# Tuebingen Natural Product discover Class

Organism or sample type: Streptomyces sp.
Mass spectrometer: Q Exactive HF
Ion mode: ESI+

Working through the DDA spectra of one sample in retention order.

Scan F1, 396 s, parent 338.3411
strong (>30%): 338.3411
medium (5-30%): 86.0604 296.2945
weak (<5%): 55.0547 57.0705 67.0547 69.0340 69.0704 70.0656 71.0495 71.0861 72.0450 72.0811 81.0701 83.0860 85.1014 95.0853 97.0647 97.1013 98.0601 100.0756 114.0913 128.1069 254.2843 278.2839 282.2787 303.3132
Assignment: Ion C22H44NO+, likely [M+H]+ of C22H43NO; structure open.
Assigned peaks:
338.3411 = C22H44NO+ (precursor)
296.2945 = C19H38NO+ loss of C3H6
254.2843 = C17H36N+ loss of C5H8O
98.0601 = C5H8NO+
97.1013 = C7H13+
95.0853 = C7H11+
86.0604 = C4H8NO+
85.1014 = C6H13+
83.0860 = C6H11+
81.0701 = C6H9+
72.0450 = C3H6NO+
71.0861 = C5H11+
69.0704 = C5H9+
57.0705 = C4H9+
55.0547 = C4H7+

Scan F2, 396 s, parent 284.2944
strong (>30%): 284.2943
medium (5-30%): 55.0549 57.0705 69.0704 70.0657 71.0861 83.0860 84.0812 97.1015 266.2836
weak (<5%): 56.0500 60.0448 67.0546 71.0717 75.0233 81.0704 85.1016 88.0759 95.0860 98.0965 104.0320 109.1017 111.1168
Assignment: Ion C18H38NO+, likely [M+H]+ of C18H37NO; structure open.
Ranked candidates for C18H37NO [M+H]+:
N-octadecylidenehydroxylamine, CCCCCCCCCCCCCCCCCC=NO 18%
something else 82%
Assigned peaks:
284.2943 = C18H38NO+ (precursor)
111.1168 = C8H15+
109.1017 = C8H13+
98.0965 = C6H12N+
97.1015 = C7H13+
95.0860 = C7H11+
88.0759 = C4H10NO+
85.1016 = C6H13+
84.0812 = C5H10N+
83.0860 = C6H11+
81.0704 = C6H9+
71.0861 = C5H11+
70.0657 = C4H8N+
69.0704 = C5H9+
67.0546 = C5H7+
60.0448 = C2H6NO+
57.0705 = C4H9+
56.0500 = C3H6N+
55.0549 = C4H7+

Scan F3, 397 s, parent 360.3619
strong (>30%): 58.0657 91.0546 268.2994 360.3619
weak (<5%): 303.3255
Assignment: Cetalkonium, CCCCCCCCCCCCCCCC[N+](C)(C)Cc1ccccc1 or a close isomer (C25H46N, [M]+).
Ranked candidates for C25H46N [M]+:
Cetalkonium, CCCCCCCCCCCCCCCC[N+](C)(C)Cc1ccccc1 97%
something else 3%
Assigned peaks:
360.3619 = C25H46N+ (precursor)
91.0546 = C7H7+
58.0657 = C3H8N+
